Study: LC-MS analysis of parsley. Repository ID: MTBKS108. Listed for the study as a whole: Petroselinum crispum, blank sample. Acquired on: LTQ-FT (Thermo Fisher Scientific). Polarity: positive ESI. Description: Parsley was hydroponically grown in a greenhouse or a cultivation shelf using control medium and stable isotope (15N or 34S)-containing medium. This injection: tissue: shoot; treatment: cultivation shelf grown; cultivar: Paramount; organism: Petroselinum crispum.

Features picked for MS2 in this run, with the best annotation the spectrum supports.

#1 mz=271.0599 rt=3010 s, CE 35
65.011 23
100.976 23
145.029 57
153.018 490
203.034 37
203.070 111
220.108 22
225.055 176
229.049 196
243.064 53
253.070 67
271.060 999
Composition C15H11O5+; not identified further. Confidence 1.00.
Fragment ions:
145.029: C9H5O2+ (C6H6O3 lost)
153.018: C7H5O4+ (C8H6O lost)
203.034: C11H7O4+ (C4H4O lost)
225.055: C14H9O3+ (CH2O2 lost)
229.049: C13H9O4+ (C2H2O lost)
243.064: C14H11O4+ (CO lost)
271.060: C15H11O5+ (precursor)

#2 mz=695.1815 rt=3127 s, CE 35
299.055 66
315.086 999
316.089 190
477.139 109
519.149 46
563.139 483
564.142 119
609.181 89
Composition C31H35O18+; not identified further. Confidence 0.99.
Fragment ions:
299.055: C16H11O6+
315.086: C17H15O6+
477.139: C23H25O11+
519.149: C25H27O12+ (C6H8O6 lost)
563.139: C26H27O14+ (C5H8O4 lost)
609.181: C28H33O15+ (C3H2O3 lost)

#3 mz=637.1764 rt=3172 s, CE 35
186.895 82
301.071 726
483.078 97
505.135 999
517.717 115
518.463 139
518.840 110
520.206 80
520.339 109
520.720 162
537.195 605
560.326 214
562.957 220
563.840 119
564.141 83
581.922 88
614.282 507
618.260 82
Composition C29H33O16+; not identified further. Confidence 0.97.
Fragment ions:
301.071: C16H13O6+
483.078: C20H19O14+ (C9H14O2 lost)
505.135: C24H25O12+ (C5H8O4 lost)
537.195: C26H33O12+ (C3O4 lost)

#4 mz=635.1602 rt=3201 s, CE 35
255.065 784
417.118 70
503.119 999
C29H31O16+; most likely C29H30O16 as [M+H]+. No structure assigned. Confidence 0.93.
Fragment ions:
255.065: C15H11O4+
417.118: C21H21O9+
503.119: C24H23O12+ (C5H8O4 lost)

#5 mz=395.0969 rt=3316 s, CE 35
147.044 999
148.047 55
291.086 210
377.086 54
Composition C18H19O10+; not identified further. Class: Cinnamic acids and derivatives. Confidence 0.99.
Fragment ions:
147.044: C9H7O2+
291.086: C15H15O6+ (C3H4O4 lost)
377.086: C18H17O9+ (H2O lost)

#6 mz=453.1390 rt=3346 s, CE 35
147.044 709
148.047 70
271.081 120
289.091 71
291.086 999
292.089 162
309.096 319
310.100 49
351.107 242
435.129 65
Composition C21H25O11+; not identified further. Confidence 0.99.
Fragment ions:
147.044: C9H7O2+
271.081: C12H15O7+ (C9H10O4 lost)
289.091: C12H17O8+ (C9H8O3 lost)
291.086: C15H15O6+ (C6H10O5 lost)
309.096: C15H17O7+ (C6H8O4 lost)
351.107: C17H19O8+ (C4H6O3 lost)
435.129: C21H23O10+ (H2O lost)

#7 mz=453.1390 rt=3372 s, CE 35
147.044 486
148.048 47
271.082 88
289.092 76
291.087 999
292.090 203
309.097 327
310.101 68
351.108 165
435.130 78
Composition C21H25O11+; not identified further. Confidence 0.99.
Fragment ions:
147.044: C9H7O2+
271.082: C12H15O7+ (C9H10O4 lost)
289.092: C12H17O8+ (C9H8O3 lost)
291.087: C15H15O6+ (C6H10O5 lost)
309.097: C15H17O7+ (C6H8O4 lost)
351.108: C17H19O8+ (C4H6O3 lost)
435.130: C21H23O10+ (H2O lost)

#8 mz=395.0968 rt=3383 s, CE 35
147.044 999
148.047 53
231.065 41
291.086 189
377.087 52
Composition C18H19O10+; not identified further. Class: Cinnamic acids and derivatives. Confidence 0.99.
Fragment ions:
147.044: C9H7O2+
231.065: C13H11O4+ (C5H8O6 lost)
291.086: C15H15O6+ (C3H4O4 lost)
377.087: C18H17O9+ (H2O lost)

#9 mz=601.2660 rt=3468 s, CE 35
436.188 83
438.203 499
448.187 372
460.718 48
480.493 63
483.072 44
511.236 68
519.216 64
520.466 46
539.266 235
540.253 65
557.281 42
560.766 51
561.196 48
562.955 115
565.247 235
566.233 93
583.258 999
C33H37N4O7+; most likely C33H36N4O7 as [M+H]+. No structure assigned. Class: Tetrapyrroles and derivatives. Confidence 0.91.
Fragment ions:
438.203: C24H28N3O5+ (C9H9NO2 lost)
448.187: C25H26N3O5+ (C8H11NO2 lost)
539.266: C32H35N4O4+ (CH2O3 lost)
565.247: C33H33N4O5+ (2 H2O lost)
583.258: C33H35N4O6+ (H2O lost)

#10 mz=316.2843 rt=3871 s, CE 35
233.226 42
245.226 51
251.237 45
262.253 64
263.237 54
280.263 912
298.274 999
C18H38NO3+; most likely C18H37NO3 as [M+H]+. No structure assigned. Confidence 0.96.
Fragment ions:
233.226: C17H29+ (CH9NO3 lost)
245.226: C18H29+ (H9NO3 lost)
251.237: C17H31O+ (CH7NO2 lost)
262.253: C18H32N+ (3 H2O lost)
263.237: C18H31O+ (2 H2O + NH3 lost)
280.263: C18H34NO+ (2 H2O lost)
298.274: C18H36NO2+ (H2O lost)

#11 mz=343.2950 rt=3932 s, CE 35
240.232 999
Composition C19H39N2O3+; not identified further. Confidence 0.98.
Fragment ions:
240.232: C15H30NO+ (C4H9NO2 lost)

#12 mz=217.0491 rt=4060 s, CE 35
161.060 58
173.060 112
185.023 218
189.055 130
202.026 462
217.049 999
C12H9O4+; most likely C12H8O4 as [M+H]+. No structure assigned. Confidence 0.97.
Fragment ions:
161.060: C10H9O2+ (C2O2 lost)
173.060: C11H9O2+ (CO2 lost)
189.055: C11H9O3+ (CO lost)
202.026: C11H6O4+•
217.049: C12H9O4+ (precursor)
